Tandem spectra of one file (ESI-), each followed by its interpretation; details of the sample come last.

{"spectrum": "F1", "charge_state": "1-", "pepmass": 609.2251, "productMz": [107.051, 119.050, 133.030, 133.053, 134.038, 134.061, 135.045, 145.030, 147.045, 148.053, 149.060, 160.040, 161.025, 176.035, 177.044, 177.067, 178.051, 190.051, 253.087, 254.119, 296.093, 297.100, 297.126, 312.125, 313.128, 417.183, 418.184, 609.220], "intensity": [2, 4, 4, 1, 2, 9, 20, 1, 3, 39, 1, 2, 1, 8, 2, 6, 24, 10, 2, 3, 20, 9, 8, 100, 7, 14, 1, 3], "annotation": ["", "", "C8H5O2-", "", "", "C8H8NO-", "C8H7O2-", "", "", "C9H8O2-•", "", "", "", "C9H6NO3-", "", "C9H9N2O2-", "C9H8NO3-", "C10H8NO3-", "", "", "C17H14NO4-", "", "C17H17N2O3-", "C18H18NO4-", "", "C25H25N2O4-", "", "C35H33N2O8- precursor"]}
Assignment: Ion formula C35H33N2O8-; adduct and structure open. CE 27.5.

{"spectrum": "F2", "charge_state": "1-", "pepmass": 612.1728, "productMz": [61.988, 71.014, 107.014, 107.050, 109.030, 123.009, 125.025, 133.030, 135.045, 136.077, 137.025, 148.053, 151.004, 161.025, 169.014, 178.051, 199.040, 243.030, 255.030, 271.024, 298.109, 299.020, 299.112, 313.057, 450.141, 460.161, 476.120, 612.172], "intensity": [6, 4, 11, 3, 4, 14, 57, 4, 69, 7, 5, 5, 13, 8, 77, 9, 4, 7, 4, 9, 100, 38, 8, 55, 23, 14, 5, 96], "annotation": ["", "C3H3O2-", "", "", "C6H5O2-", "", "C6H5O3-", "", "C8H7O2-", "C8H10NO-", "C7H5O3-", "", "", "C9H5O3-", "C7H5O5-", "C9H8NO3-", "C12H7O3-", "C13H7O5-", "", "", "C17H16NO4-", "", "", "C13H13O9-", "C21H24NO10-", "C23H26NO9-", "C22H22NO11-", "C30H30NO13- precursor"]}
Assignment: Ion formula C30H30NO13-; adduct and structure open. CE 27.5.

{"spectrum": "F3", "charge_state": "1-", "pepmass": 615.0631, "productMz": [59.014, 107.014, 125.025, 133.030, 145.029, 147.045, 163.040, 169.014, 173.025, 175.040, 185.024, 201.019, 203.035, 213.020, 214.027, 225.113, 229.014, 230.022, 231.030, 232.033, 247.025, 257.009, 275.020, 276.024, 299.990, 300.999, 403.030, 615.063], "intensity": [3, 4, 29, 3, 3, 3, 3, 24, 6, 6, 3, 11, 13, 3, 8, 5, 18, 30, 78, 5, 3, 7, 35, 3, 3, 46, 3, 100], "annotation": ["C2H3O2-", "", "C6H5O3-", "C8H5O2-", "", "", "", "C7H5O5-", "", "C10H7O3-", "", "", "C11H7O4-", "", "", "", "", "", "C12H7O5-", "", "", "", "C13H7O7-", "", "", "", "", "C27H19O17- precursor"]}
Assignment: Likely formula C27H20O17 ([M-H]-, ion C27H19O17-). Class: Tannins. CE 27.5.

{"spectrum": "F4", "charge_state": "1-", "pepmass": 615.0634, "productMz": [107.014, 125.025, 133.030, 145.030, 163.040, 169.014, 173.025, 175.040, 185.025, 201.019, 203.035, 213.018, 214.027, 229.014, 230.022, 231.030, 232.034, 245.009, 247.025, 257.010, 275.020, 276.024, 299.991, 300.999, 302.002, 445.042, 463.053, 615.063], "intensity": [4, 20, 3, 3, 3, 21, 5, 5, 4, 8, 10, 2, 5, 16, 21, 59, 4, 2, 3, 6, 32, 2, 6, 83, 7, 3, 9, 100], "annotation": ["", "C6H5O3-", "", "", "", "C7H5O5-", "", "C10H7O3-", "", "", "C11H7O4-", "", "", "", "", "C12H7O5-", "", "", "", "", "C13H7O7-", "", "", "", "", "", "C20H15O13-", "C27H19O17- precursor"]}
Assignment: Ion formula C27H19O17-; adduct and structure open. Class: Tannins. CE 27.5.

{"spectrum": "F5", "charge_state": "1-", "pepmass": 615.1363, "productMz": [145.030, 161.025, 173.025, 188.011, 189.019, 199.004, 200.011, 201.020, 214.999, 216.007, 217.014, 226.998, 229.015, 242.994, 245.010, 254.994, 259.997, 270.989, 273.005, 298.984, 300.999, 527.118, 539.120, 555.115, 565.099, 583.109, 597.125, 615.136], "intensity": [26, 48, 22, 26, 48, 27, 17, 35, 25, 19, 37, 25, 33, 27, 28, 24, 20, 44, 39, 79, 33, 39, 40, 98, 39, 82, 100, 40], "annotation": ["C9H5O2-", "C9H5O3-", "", "", "", "", "", "", "", "", "", "", "", "", "", "", "", "", "", "", "", "", "C27H23O12- loss of C2H4O3", "C27H23O13- loss of C2H4O2", "C28H21O13- loss of CH6O2", "C28H23O14- loss of CH4O", "C29H25O14- loss of H2O", "C29H27O15- precursor"]}
Assignment: Best ion formula, uncertain: C29H27O15-. CE 27.5.

{"spectrum": "F6", "charge_state": "1-", "pepmass": 619.1312, "productMz": [57.034, 109.030, 123.009, 124.017, 125.025, 126.028, 137.025, 161.025, 165.020, 167.035, 168.007, 169.014, 170.018, 177.020, 179.035, 193.014, 219.067, 246.016, 261.041, 269.046, 287.055, 289.072, 305.067, 331.068, 332.071, 457.078, 467.123, 619.130], "intensity": [3, 4, 3, 3, 81, 3, 6, 5, 4, 9, 4, 100, 4, 3, 3, 6, 3, 2, 3, 3, 3, 3, 7, 54, 3, 7, 8, 12], "annotation": ["", "", "", "", "C6H5O3-", "", "C7H5O3-", "C9H5O3-", "C8H5O4-", "C8H7O4-", "", "C7H5O5-", "", "", "", "C9H5O5-", "", "", "", "", "", "", "C15H13O7-", "C13H15O10-", "", "C22H17O11-", "", "C28H27O16- precursor"]}
Assignment: Likely formula C28H28O16 ([M-H]-, ion C28H27O16-). CE 27.5.
Candidates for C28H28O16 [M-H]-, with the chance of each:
- O=C(OC1Cc2c(O)cc(O)cc2OC1c1cc(O)c(OC2OC(CO)C(O)C(O)C2O)c(O)c1)c1cc(O)c(O)c(O)c1 0.08
- O=C(OC1Cc2c(O)cc(O)cc2OC1c1cc(O)c(O)c(O)c1)c1cc(O)c(OC2OC(CO)C(O)C(O)C2O)c(O)c1 0.08
- O=C(OC1Cc2c(OC3OC(CO)C(O)C(O)C3O)cc(O)cc2OC1c1cc(O)c(O)c(O)c1)c1cc(O)c(O)c(O)c1 0.04
- other 0.80

{"spectrum": "F7", "charge_state": "1-", "pepmass": 623.2403, "productMz": [82.954, 108.022, 109.030, 125.025, 159.045, 169.014, 214.051, 216.067, 266.059, 267.066, 268.074, 281.082, 282.090, 283.097, 322.072, 322.108, 326.103, 335.114, 336.088, 336.124, 430.130, 443.137, 444.145, 445.151, 458.162, 460.177, 461.181, 623.240], "intensity": [10, 3, 9, 6, 10, 9, 18, 4, 6, 18, 8, 14, 12, 16, 9, 6, 3, 4, 3, 13, 5, 3, 28, 12, 8, 58, 9, 100], "annotation": ["", "", "C6H5O2-", "C6H5O3-", "C10H7O2-", "C7H5O5-", "C12H8NO3-", "C12H10NO3-", "C16H10O4-•", "C16H11O4-", "C16H12O4-•", "C17H13O4-", "C17H14O4-•", "C17H15O4-", "C18H12NO5-", "C19H16NO4-", "C18H16NO5-", "C17H19O7-", "C19H14NO5-", "C20H18NO4-", "C25H20NO6-", "", "C26H22NO6-", "", "C27H24NO6-", "C27H26NO6-", "", "C36H35N2O8- precursor"]}
Assignment: Likely formula C36H36N2O8 ([M-H]-, ion C36H35N2O8-). CE 27.5.

{"spectrum": "F8", "charge_state": "1-", "pepmass": 623.2404, "productMz": [61.988, 121.030, 211.077, 239.071, 251.035, 267.066, 268.074, 270.113, 281.083, 282.090, 283.097, 293.045, 296.106, 297.113, 298.117, 300.027, 310.071, 326.103, 338.103, 352.119, 430.130, 431.134, 445.154, 446.154, 460.177, 461.178, 486.154, 623.238], "intensity": [3, 7, 3, 8, 4, 34, 6, 3, 7, 29, 12, 4, 16, 50, 5, 3, 4, 4, 4, 4, 38, 4, 15, 3, 100, 15, 5, 42], "annotation": ["", "C7H5O2-", "", "C15H11O3-", "", "C16H11O4-", "", "", "", "C17H14O4-•", "", "", "C18H16O4-•", "C18H17O4-", "", "", "", "", "C19H16NO5-", "", "C25H20NO6-", "", "C26H23NO6-•", "", "C27H26NO6-", "", "", "C36H35N2O8- precursor"]}
Assignment: Likely formula C36H36N2O8 ([M-H]-, ion C36H35N2O8-). CE 27.5.

{"spectrum": "F9", "charge_state": "1-", "pepmass": 626.1887, "productMz": [59.014, 61.988, 71.014, 88.988, 95.014, 101.025, 107.014, 111.009, 113.025, 123.009, 124.017, 125.025, 126.028, 135.045, 139.003, 140.012, 148.053, 151.004, 168.006, 169.014, 170.018, 178.051, 190.051, 297.100, 298.108, 312.124, 313.057, 626.188], "intensity": [2, 2, 5, 6, 2, 2, 9, 2, 2, 9, 1, 56, 2, 7, 4, 3, 15, 10, 4, 70, 2, 11, 3, 4, 2, 12, 23, 100], "annotation": ["", "", "C3H3O2-", "C2HO4-", "", "", "", "", "", "", "", "C6H5O3-", "", "C8H7O2-", "", "", "C9H8O2-•", "", "", "C7H5O5-", "", "C9H8NO3-", "C10H8NO3-", "", "", "C18H18NO4-", "C13H13O9-", "C31H32NO13- precursor"]}
Assignment: Likely formula C31H33NO13 ([M-H]-, ion C31H32NO13-). CE 27.5.

{"spectrum": "F10", "charge_state": "1-", "pepmass": 629.0788, "productMz": [59.014, 69.988, 69.992, 158.002, 185.997, 199.098, 211.134, 214.999, 216.007, 241.986, 242.992, 244.002, 254.993, 269.980, 270.989, 271.996, 284.969, 297.976, 298.984, 299.990, 325.972, 326.978, 327.984, 354.973, 355.981, 356.988, 463.870, 629.079], "intensity": [3, 6, 5, 3, 3, 6, 6, 3, 6, 8, 3, 3, 7, 11, 28, 4, 3, 10, 37, 13, 5, 58, 11, 31, 50, 3, 3, 100], "annotation": ["C2H3O2-", "", "", "", "", "", "", "", "", "", "", "", "", "", "", "", "", "", "", "", "", "", "", "", "", "", "", "C28H21O17- precursor"]}
Assignment: Likely formula C28H22O17 ([M-H]-, ion C28H21O17-). CE 27.5.

{"spectrum": "F11", "charge_state": "1-", "pepmass": 629.1520, "productMz": [71.014, 85.030, 95.014, 97.030, 101.025, 107.014, 111.009, 113.025, 123.009, 124.017, 125.025, 126.028, 139.004, 140.012, 141.019, 148.053, 151.004, 163.076, 166.999, 168.007, 169.014, 170.018, 237.041, 313.057, 465.068, 477.141, 478.143, 629.152], "intensity": [2, 1, 3, 3, 2, 14, 4, 2, 11, 3, 69, 2, 6, 4, 2, 7, 7, 3, 2, 7, 74, 3, 2, 10, 1, 23, 1, 100], "annotation": ["", "", "C5H3O2-", "C5H5O2-", "", "", "C5H3O3-", "", "", "", "C6H5O3-", "", "", "", "", "", "", "C10H11O2-", "", "", "C7H5O5-", "", "", "C13H13O9-", "", "C23H25O11-", "", "C30H29O15- precursor"]}
Assignment: Likely formula C30H30O15 ([M-H]-, ion C30H29O15-). CE 27.5.
Candidates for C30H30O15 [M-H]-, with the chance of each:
- 4-(4-Hydroxyphenyl)-2-butanone O-[2,6-digalloylglucoside], CC(=O)CCc1ccc(OC2OC(COC(=O)c3cc(O)c(O)c(O)c3)C(O)C(O)C2OC(=O)c2cc(O)c(O)c(O)c2)cc1 0.15
- other 0.85

{"spectrum": "F12", "charge_state": "1-", "pepmass": 631.0582, "productMz": [95.014, 123.009, 125.025, 145.030, 157.030, 161.024, 163.040, 166.999, 169.014, 173.025, 175.040, 191.035, 201.020, 203.035, 217.014, 219.031, 226.999, 229.014, 231.031, 245.009, 247.025, 263.020, 273.005, 291.016, 298.984, 301.000, 613.048, 614.053], "intensity": [31, 61, 29, 29, 18, 19, 18, 24, 25, 27, 20, 40, 47, 24, 17, 23, 14, 43, 20, 20, 73, 22, 46, 17, 23, 36, 100, 19], "annotation": ["C5H3O2-", "", "C6H5O3-", "C9H5O2-", "", "C9H5O3-", "C9H7O3-", "", "C7H5O5-", "", "C10H7O3-", "C10H7O4-", "", "C11H7O4-", "", "C11H7O5-", "", "", "C12H7O5-", "", "C12H7O6-", "C12H7O7-", "", "C13H7O8-", "", "", "C27H17O17- loss of H2O", ""]}
Assignment: Likely formula C27H20O18 ([M-H]-, ion C27H19O18-). Class: Tannins. CE 27.5.

{"spectrum": "F13", "charge_state": "1-", "pepmass": 631.0582, "productMz": [95.014, 123.009, 125.025, 145.030, 147.045, 157.029, 161.025, 163.040, 166.999, 169.015, 173.025, 175.040, 189.020, 191.035, 201.020, 203.035, 217.014, 219.030, 229.015, 245.009, 247.025, 263.020, 273.004, 291.015, 298.985, 300.999, 613.048, 614.050], "intensity": [27, 51, 23, 16, 11, 14, 15, 14, 29, 17, 20, 17, 11, 27, 25, 14, 17, 15, 32, 16, 53, 13, 35, 14, 17, 19, 100, 13], "annotation": ["C5H3O2-", "", "C6H5O3-", "C9H5O2-", "C9H7O2-", "", "C9H5O3-", "C9H7O3-", "", "C7H5O5-", "", "C10H7O3-", "", "C10H7O4-", "", "C11H7O4-", "", "C11H7O5-", "", "", "C12H7O6-", "C12H7O7-", "", "C13H7O8-", "", "", "C27H17O17- loss of H2O", ""]}
Assignment: Likely formula C27H20O18 ([M-H]-, ion C27H19O18-). Class: Tannins. CE 27.5.

{"spectrum": "F14", "charge_state": "1-", "pepmass": 633.0733, "productMz": [123.009, 125.024, 145.030, 169.014, 173.024, 185.025, 191.035, 201.020, 203.035, 217.014, 219.030, 229.014, 231.029, 245.009, 247.025, 249.039, 257.010, 258.015, 273.005, 275.020, 283.997, 291.015, 299.991, 300.999, 302.003, 463.052, 615.052, 633.074], "intensity": [3, 3, 3, 3, 3, 3, 3, 5, 4, 4, 2, 9, 3, 8, 2, 2, 6, 3, 6, 18, 3, 2, 4, 100, 7, 8, 3, 78], "annotation": ["", "", "", "", "", "", "", "", "", "", "", "", "", "", "", "", "", "", "", "C13H7O7-", "", "", "", "", "", "C20H15O13-", "", "C27H21O18- precursor"]}
Assignment: Likely formula C27H22O18 ([M-H]-, ion C27H21O18-). Class: Tannins. CE 27.5.

{"spectrum": "F15", "charge_state": "1-", "pepmass": 633.1098, "productMz": [68.975, 68.979, 69.034, 71.014, 81.035, 83.014, 97.029, 107.014, 123.009, 123.045, 125.025, 139.004, 151.004, 167.035, 168.007, 168.039, 169.014, 170.018, 191.035, 211.025, 275.020, 295.047, 300.999, 313.057, 399.003, 465.069, 481.098, 633.110], "intensity": [4, 5, 2, 2, 5, 3, 2, 8, 7, 30, 76, 3, 5, 66, 4, 2, 70, 3, 2, 3, 2, 3, 5, 18, 8, 12, 4, 100], "annotation": ["", "", "", "", "C5H5O-", "", "", "", "", "C7H7O2-", "C6H5O3-", "", "", "C8H7O4-", "", "", "C7H5O5-", "", "", "C9H7O6-", "", "", "", "C13H13O9-", "", "C20H17O13-", "C21H21O13-", "C28H25O17- precursor"]}
Assignment: Likely formula C28H26O17 ([M-H]-, ion C28H25O17-). Class: Organooxygen compounds. CE 27.5.
Candidates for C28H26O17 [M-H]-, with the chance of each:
- CC(=O)c1c(O)cc(O)cc1OC1OC(COC(=O)c2cc(O)c(O)c(O)c2)C(O)C(O)C1OC(=O)c1cc(O)c(O)c(O)c1 (in silico) 0.07
- CC(=O)c1c(O)cc(OC2OC(COC(=O)c3cc(O)c(O)c(O)c3)C(O)C(O)C2OC(=O)c2cc(O)c(O)c(O)c2)cc1O (in silico) 0.03
- other 0.90

{"spectrum": "F16", "charge_state": "1-", "pepmass": 633.1105, "productMz": [70.057, 71.014, 95.014, 97.030, 101.025, 107.014, 111.009, 123.009, 124.017, 125.025, 126.028, 137.025, 139.004, 140.012, 151.004, 167.035, 168.007, 169.014, 170.018, 193.014, 211.025, 223.025, 295.046, 297.063, 313.057, 465.068, 466.072, 481.100], "intensity": [1, 4, 2, 1, 1, 10, 1, 8, 1, 54, 2, 1, 4, 2, 5, 2, 4, 73, 3, 3, 4, 2, 2, 3, 22, 100, 10, 1], "annotation": ["", "C3H3O2-", "", "", "", "", "", "", "", "C6H5O3-", "", "", "", "", "", "", "", "C7H5O5-", "", "", "C9H7O6-", "", "", "", "C13H13O9-", "C20H17O13-", "", ""]}
Assignment: Likely formula C28H26O17 ([M-H]-, ion C28H25O17-). Class: Organooxygen compounds. CE 27.5.
Candidates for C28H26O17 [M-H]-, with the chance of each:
- CC(=O)c1c(O)cc(O)cc1OC1OC(COC(=O)c2cc(O)c(O)c(O)c2)C(O)C(O)C1OC(=O)c1cc(O)c(O)c(O)c1 (in silico) 0.07
- CC(=O)c1c(O)cc(OC2OC(COC(=O)c3cc(O)c(O)c(O)c3)C(O)C(O)C2OC(=O)c2cc(O)c(O)c(O)c2)cc1O (in silico) 0.03
- other 0.90

{"spectrum": "F17", "charge_state": "1-", "pepmass": 641.2511, "productMz": [108.022, 121.030, 123.045, 135.045, 136.017, 148.053, 149.025, 150.032, 151.004, 151.040, 152.044, 165.056, 177.067, 178.051, 190.052, 195.103, 209.119, 297.099, 301.035, 311.144, 312.124, 328.119, 431.197, 432.185, 460.177, 489.204, 490.207, 623.236], "intensity": [6, 5, 7, 7, 100, 16, 9, 16, 5, 98, 4, 13, 7, 11, 5, 7, 6, 4, 19, 8, 41, 27, 10, 4, 13, 25, 5, 7], "annotation": ["", "C7H5O2-", "C7H7O2-", "C8H7O2-", "C7H4O3-•", "C9H8O2-•", "C8H5O3-", "C8H6O3-•", "", "C8H7O3-", "", "C9H9O3-", "C9H9N2O2-", "C9H8NO3-", "C10H8NO3-", "C11H15O3-", "C12H17O3-", "", "C15H9O7-", "C23H19O-", "C18H18NO4-", "C18H18NO5-", "C26H27N2O4-", "", "C27H26NO6-", "C28H29N2O6-", "", ""]}
Assignment: Ion formula C36H37N2O9-; adduct and structure open. CE 27.5.

{"spectrum": "F18", "charge_state": "1-", "pepmass": 641.2513, "productMz": [108.022, 123.045, 134.037, 135.046, 136.017, 137.019, 148.053, 149.025, 149.061, 150.032, 151.040, 152.044, 165.056, 177.067, 178.051, 190.051, 297.100, 311.145, 312.124, 324.123, 328.119, 337.120, 431.198, 460.177, 489.204, 490.207, 623.238, 641.250], "intensity": [6, 2, 4, 4, 89, 3, 12, 7, 4, 8, 100, 4, 6, 5, 6, 4, 3, 6, 24, 2, 8, 3, 8, 18, 27, 4, 5, 3], "annotation": ["", "", "", "C8H7O2-", "C7H4O3-•", "", "C9H8O2-•", "C8H5O3-", "C9H9O2-", "", "C8H7O3-", "", "C9H9O3-", "C9H9N2O2-", "C9H8NO3-", "", "", "C23H19O-", "C18H18NO4-", "", "C18H18NO5-", "", "C26H27N2O4-", "C27H26NO6-", "C28H29N2O6-", "", "", "C36H37N2O9- precursor"]}
Assignment: Ion formula C36H37N2O9-; adduct and structure open. CE 27.5.

{"spectrum": "F19", "charge_state": "1-", "pepmass": 641.3549, "productMz": [59.014, 71.014, 89.024, 101.025, 183.139, 193.124, 211.134, 212.138, 235.082, 253.093, 447.224], "intensity": [1, 1, 1, 1, 6, 2, 100, 6, 1, 4, 5], "annotation": ["", "", "", "", "C11H19O2-", "", "C12H19O3-", "", "", "C9H17O8-", "C21H35O10-"]}
Assignment: The ion is best explained as C33H53O12-. CE 27.5.

{"spectrum": "F20", "charge_state": "1-", "pepmass": 643.2038, "productMz": [71.014, 89.025, 101.025, 107.014, 111.009, 113.025, 121.030, 123.009, 125.025, 139.004, 140.012, 141.020, 151.004, 159.045, 160.053, 168.007, 169.014, 170.018, 175.077, 183.031, 270.989, 298.984, 313.057, 314.007, 315.124, 329.031, 329.140, 643.203], "intensity": [5, 2, 2, 11, 4, 2, 13, 15, 51, 7, 5, 2, 9, 3, 6, 6, 64, 3, 4, 4, 7, 9, 15, 15, 3, 20, 3, 100], "annotation": ["C3H3O2-", "", "", "", "C5H3O3-", "", "C7H5O2-", "", "C6H5O3-", "", "", "", "", "C10H7O2-", "", "", "C7H5O5-", "", "C11H11O2-", "C8H7O5-", "", "", "C13H13O9-", "", "C18H19O5-", "C16H9O8-", "C19H21O5-", "C32H35O14- precursor"]}
Assignment: Likely formula C32H36O14 ([M-H]-, ion C32H35O14-). CE 27.5.

{"spectrum": "F21", "charge_state": "1-", "pepmass": 643.2038, "productMz": [61.988, 107.014, 133.030, 151.004, 171.045, 175.040, 197.118, 199.040, 201.020, 209.119, 215.035, 226.027, 227.036, 243.030, 254.023, 255.030, 271.025, 272.030, 299.020, 300.027, 301.034, 314.044, 315.051, 316.055, 319.229, 628.181, 629.186, 643.204], "intensity": [2, 2, 2, 3, 2, 1, 2, 6, 1, 1, 3, 3, 5, 8, 3, 3, 89, 7, 100, 42, 8, 1, 87, 6, 3, 10, 1, 79], "annotation": ["", "", "", "", "", "", "", "C12H7O3-", "", "", "", "", "C13H7O4-", "C13H7O5-", "", "", "", "", "", "C15H8O7-•", "", "", "C16H11O7-", "", "", "", "", "C32H35O14- precursor"]}
Assignment: Likely formula C32H36O14 ([M-H]-, ion C32H35O14-). Class: Flavonoids. CE 27.5.

{"spectrum": "F22", "charge_state": "1-", "pepmass": 643.2039, "productMz": [59.014, 71.014, 83.050, 89.025, 101.025, 151.004, 169.014, 169.123, 197.118, 198.122, 199.134, 209.118, 210.122, 227.129, 235.083, 243.029, 253.092, 255.030, 271.025, 272.029, 299.020, 300.028, 301.032, 315.051, 316.055, 459.092, 477.105, 643.204], "intensity": [3, 3, 2, 3, 2, 2, 2, 3, 46, 2, 2, 36, 2, 12, 2, 8, 4, 16, 36, 3, 7, 100, 8, 89, 8, 2, 2, 26], "annotation": ["", "", "", "", "", "", "", "", "C11H17O3-", "", "", "C12H17O3-", "", "C12H19O4-", "", "", "", "", "", "", "", "C15H8O7-•", "", "C16H11O7-", "", "", "", "C32H35O14- precursor"]}
Assignment: Likely formula C32H36O14 ([M-H]-, ion C32H35O14-). Class: Flavonoids. CE 27.5.

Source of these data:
Organism listed for the study: Persicaria chinensis
Instrument: Q Exactive
Project: Reference metabolome of Persicaria chinensis, several tissues, redundant spectra removed
